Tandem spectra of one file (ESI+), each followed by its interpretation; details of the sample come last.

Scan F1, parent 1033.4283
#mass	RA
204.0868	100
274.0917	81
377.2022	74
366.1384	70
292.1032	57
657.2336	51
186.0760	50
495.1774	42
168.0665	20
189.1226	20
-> Unassigned. Elutes at 0.5 min.

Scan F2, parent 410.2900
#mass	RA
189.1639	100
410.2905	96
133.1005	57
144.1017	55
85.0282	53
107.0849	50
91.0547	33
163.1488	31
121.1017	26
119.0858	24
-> Level 3: CAR 16:3;O | C23H39NO5 | [M+H]+. Elutes at 2.8 min.
Peaks:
  410.2905 precursor
  189.1639 C14H21+
  163.1488 C12H19+
  144.1017 C7H14NO2+
  133.1005 C10H13+
  121.1017 C9H13+
  119.0858 C9H11+
  107.0849 C8H11+
  91.0547 C7H7+
  85.0282 C4H5O2+

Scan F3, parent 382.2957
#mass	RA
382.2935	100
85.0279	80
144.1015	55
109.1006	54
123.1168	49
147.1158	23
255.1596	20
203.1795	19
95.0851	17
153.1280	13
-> CAR 15:2, C22H39NO4, [M+H]+; acylcarnitine by its class-specific fragments. Elutes at 2.9 min.
Peaks:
  382.2935 precursor
  255.1596 C14H23O4+
  203.1795 C15H23+
  153.1280 C10H17O+
  147.1158 C11H15+
  144.1015 C7H14NO2+
  123.1168 C9H15+
  109.1006 C8H13+
  95.0851 C7H11+
  85.0279 C4H5O2+

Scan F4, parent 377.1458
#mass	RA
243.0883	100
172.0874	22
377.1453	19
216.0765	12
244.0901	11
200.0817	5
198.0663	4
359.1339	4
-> Neutral formula C17H20N4O6 ([M+H]+); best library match Riboflavin, SMILES Cc1cc2nc3c(=O)[nH]c(=O)nc-3n(CC(O)C(O)C(O)CO)c2cc1C. Regioisomers cannot be ruled out by MS2. Class: Organoheterocyclic compounds / Pteridines and derivatives. Elutes at 1.9 min.
Peaks:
  377.1453 precursor
  359.1339 C17H19N4O5+
  243.0883 C12H11N4O2+ from *n1c2nc(=O)[nH]c(=O)c-2nc2cc(C)c(C)cc21
  200.0817 C11H10N3O+
  198.0663 C11H8N3O+
  172.0874 C10H10N3+

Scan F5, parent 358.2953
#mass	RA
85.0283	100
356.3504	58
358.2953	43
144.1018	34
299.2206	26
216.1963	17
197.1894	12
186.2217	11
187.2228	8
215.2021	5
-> [M+H]+ of CAR 13:0, C20H39NO4 (rule-based lipid annotation). Elutes at 3.0 min.
Peaks:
  358.2953 precursor
  299.2206 C17H31O4+
  216.1963 C12H26NO2+
  197.1894 C13H25O+
  186.2217 C12H28N+
  144.1018 C7H14NO2+
  85.0283 C4H5O2+

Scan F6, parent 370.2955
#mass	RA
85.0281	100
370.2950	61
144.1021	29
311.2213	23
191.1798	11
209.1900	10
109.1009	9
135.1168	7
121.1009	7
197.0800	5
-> Lipid: CAR 14:1 (C21H39NO4, [M+H]+). Elutes at 3.0 min.
Peaks:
  370.2950 precursor
  311.2213 C18H31O4+
  209.1900 C14H25O+
  197.0800 C10H13O4+
  191.1798 C14H23+
  144.1021 C7H14NO2+
  135.1168 C10H15+
  121.1009 C9H13+
  109.1009 C8H13+
  85.0281 C4H5O2+

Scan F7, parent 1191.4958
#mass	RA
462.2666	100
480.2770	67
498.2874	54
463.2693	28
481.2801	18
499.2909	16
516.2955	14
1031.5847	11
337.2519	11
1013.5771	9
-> No annotation. Elutes at 2.1 min.

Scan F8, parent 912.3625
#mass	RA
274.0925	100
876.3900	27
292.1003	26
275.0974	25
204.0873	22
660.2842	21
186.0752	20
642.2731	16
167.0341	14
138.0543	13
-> No annotation. Elutes at 0.9 min.

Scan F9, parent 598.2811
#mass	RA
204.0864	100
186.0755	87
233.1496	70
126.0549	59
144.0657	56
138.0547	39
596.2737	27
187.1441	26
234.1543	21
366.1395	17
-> C24H44N3O14+; most likely C24H43N3O14 as [M+H]+. No structure assigned. Likely class: Organooxygen compounds. Estimated probability 0.95. Elutes at 0.7 min.
Ranked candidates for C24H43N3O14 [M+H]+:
  CCC(C)C(NC(=O)C(N)C(C)OC1OC(CO)C(O)C(OC2OC(CO)C(O)C(O)C2O)C1NC(C)=O)C(=O)O (in silico): 8%
  CC(=O)NC1C(OC(C)C(N)C(=O)NC(CC(C)C)C(=O)O)OC(CO)C(O)C1OC1OC(CO)C(O)C(O)C1O (in silico): 4%
  not listed: 88%
Peaks:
  366.1395 C14H24NO10+
  233.1496 C10H21N2O4+
  204.0864 C8H14NO5+
  187.1441 C9H19N2O2+
  186.0755 C8H12NO4+
  144.0657 C6H10NO3+
  138.0547 C7H8NO2+
  126.0549 C6H8NO2+

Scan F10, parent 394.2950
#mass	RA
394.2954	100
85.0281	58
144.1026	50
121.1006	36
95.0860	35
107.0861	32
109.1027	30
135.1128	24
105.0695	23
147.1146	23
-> acylcarnitine; CAR 16:3; C23H39NO4; [M+H]+. Elutes at 2.9 min.
Peaks:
  394.2954 precursor
  144.1026 C7H14NO2+
  121.1006 C9H13+
  107.0861 C8H11+
  105.0695 C8H9+
  95.0860 C7H11+
  85.0281 C4H5O2+

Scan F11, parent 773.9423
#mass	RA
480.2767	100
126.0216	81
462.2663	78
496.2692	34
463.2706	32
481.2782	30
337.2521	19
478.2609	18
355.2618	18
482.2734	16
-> Unknown. Elutes at 2.2 min.

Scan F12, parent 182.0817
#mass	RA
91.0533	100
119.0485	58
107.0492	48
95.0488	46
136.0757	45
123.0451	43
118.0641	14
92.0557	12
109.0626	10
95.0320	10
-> Level 3: C9H11NO3 | [M+H]+ | Tyrosine or isomer | NC(Cc1ccc(O)cc1)C(=O)O. Belongs to Organic acids and derivatives > Carboxylic acids and derivatives. Elutes at 0.4 min.
Peaks:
  136.0757 C8H10NO+
  119.0485 C8H7O+
  107.0492 C7H7O+
  95.0488 C6H7O+
  91.0533 C7H7+

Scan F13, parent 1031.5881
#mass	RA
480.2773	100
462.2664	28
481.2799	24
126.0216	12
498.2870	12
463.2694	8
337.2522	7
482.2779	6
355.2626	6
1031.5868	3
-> The ion is C52H91N2O14S2+. Likely class: Steroids and steroid derivatives. Estimated probability 1.00. Elutes at 2.2 min.
Ranked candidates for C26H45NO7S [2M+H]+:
  taurohyocholic acid, CC(CCC(=O)NCCS(=O)(=O)O)C1CCC2C3C(O)C(O)C4CC(O)CCC4(C)C3CCC12C: 30%
  not listed: 70%
Peaks:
  1031.5868 precursor
  355.2626 C24H35O2+
  126.0216 C2H8NO3S+

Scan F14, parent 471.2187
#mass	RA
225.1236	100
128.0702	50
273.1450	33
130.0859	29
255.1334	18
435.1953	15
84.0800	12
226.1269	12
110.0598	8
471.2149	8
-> The ion is C18H35N2O12+. Estimated probability 0.98. Elutes at 0.3 min.
Peaks:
  471.2149 precursor
  435.1953 C18H31N2O10+
  273.1450 C12H21N2O5+
  255.1334 C12H19N2O4+
  225.1236 C11H17N2O3+
  130.0859 C6H12NO2+
  128.0702 C6H10NO2+
  110.0598 C6H8NO+
  84.0800 C5H10N+

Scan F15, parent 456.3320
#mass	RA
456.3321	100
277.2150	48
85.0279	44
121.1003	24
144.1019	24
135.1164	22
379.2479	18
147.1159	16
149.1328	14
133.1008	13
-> acylcarnitine; CAR 18:2;O2; C25H45NO6; [M+H]+. Elutes at 2.7 min.
Peaks:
  456.3321 precursor
  379.2479 C22H35O5+
  277.2150 C18H29O2+
  149.1328 C11H17+
  147.1159 C11H15+
  144.1019 C7H14NO2+
  135.1164 C10H15+
  133.1008 C10H13+
  121.1003 C9H13+
  85.0279 C4H5O2+

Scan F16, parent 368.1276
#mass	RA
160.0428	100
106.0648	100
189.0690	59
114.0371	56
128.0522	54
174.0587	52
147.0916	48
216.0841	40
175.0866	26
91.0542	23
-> C16H22N3O5S+; most likely C16H21N3O5S as [M+H]+. No structure assigned. Likely class: Carboxylic acids and derivatives. Estimated probability 0.96. Elutes at 1.3 min.
Ranked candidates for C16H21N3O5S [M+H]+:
  CC1(C)SC(C(NC(=O)C(N)c2ccccc2)C(=O)O)NC1C(=O)O: 48%
  not listed: 52%
Peaks:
  216.0841 C13H14NS+
  175.0866 C10H11N2O+
  174.0587 C7H12NO2S+
  160.0428 C6H10NO2S+
  147.0916 C9H11N2+
  128.0522 C6H10NS+
  114.0371 C5H8NS+
  106.0648 C7H8N+
  91.0542 C7H7+

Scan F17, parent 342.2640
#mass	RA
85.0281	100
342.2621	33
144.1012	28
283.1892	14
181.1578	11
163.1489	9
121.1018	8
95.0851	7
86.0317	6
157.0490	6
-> acylcarnitine; CAR 12:1; C19H35NO4; [M+H]+. The chain is known only by its carbons and double bonds. Elutes at 2.7 min.
Peaks:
  342.2621 precursor
  283.1892 C16H27O4+
  181.1578 C12H21O+
  163.1489 C12H19+
  157.0490 C7H9O4+
  144.1012 C7H14NO2+
  121.1018 C9H13+
  95.0851 C7H11+
  85.0281 C4H5O2+

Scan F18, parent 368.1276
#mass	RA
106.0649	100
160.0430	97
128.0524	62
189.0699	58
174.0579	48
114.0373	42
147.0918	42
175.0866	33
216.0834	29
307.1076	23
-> C16H22N3O5S+; most likely C16H21N3O5S as [M+H]+. No structure assigned. Likely class: Carboxylic acids and derivatives. Estimated probability 0.96. Elutes at 1.3 min.
Ranked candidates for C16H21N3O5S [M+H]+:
  CC1(C)SC(C(NC(=O)C(N)c2ccccc2)C(=O)O)NC1C(=O)O: 48%
  not listed: 52%
Peaks:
  216.0834 C13H14NS+
  175.0866 C10H11N2O+
  174.0579 C7H12NO2S+
  160.0430 C6H10NO2S+
  147.0918 C9H11N2+
  128.0524 C6H10NS+
  114.0373 C5H8NS+
  106.0649 C7H8N+

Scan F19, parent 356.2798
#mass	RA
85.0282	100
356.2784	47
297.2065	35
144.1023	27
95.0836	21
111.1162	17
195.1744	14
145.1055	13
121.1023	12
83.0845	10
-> Level 3: CAR 13:1 | C20H37NO4 | [M+H]+. Elutes at 2.8 min.
Peaks:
  356.2784 precursor
  297.2065 C17H29O4+
  195.1744 C13H23O+
  144.1023 C7H14NO2+
  111.1162 C8H15+
  85.0282 C4H5O2+
  83.0845 C6H11+

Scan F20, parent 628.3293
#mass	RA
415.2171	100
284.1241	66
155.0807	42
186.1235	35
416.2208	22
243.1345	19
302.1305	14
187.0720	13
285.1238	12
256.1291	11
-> C27H46N7O10+; most likely C27H45N7O10 as [M+H]+. No structure assigned. Estimated probability 0.96. Elutes at 1.9 min.
Ranked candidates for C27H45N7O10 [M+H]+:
  CCC(C)C(NC(=O)C(CCC(=O)O)NC(=O)CNC(=O)C1CCCN1C(=O)C(NC(=O)C(N)CC(N)=O)C(C)C)C(=O)O (in silico): 8%
  CC(C)CC(NC(=O)C(CCC(=O)O)NC(=O)CNC(=O)C1CCCN1C(=O)C(NC(=O)C(N)CC(N)=O)C(C)C)C(=O)O (in silico): 3%
  not listed: 89%
Peaks:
  415.2171 C18H31N4O7+
  302.1305 C7H20N5O8+
  285.1238 C16H17N2O3+
  186.1235 C8H16N3O2+
  155.0807 C7H11N2O2+

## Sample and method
Source: Mus musculus
MS platform: impact
This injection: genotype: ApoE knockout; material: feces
Study: ApoE-Knockout Mice Hypoxia Antibiotics
MassIVE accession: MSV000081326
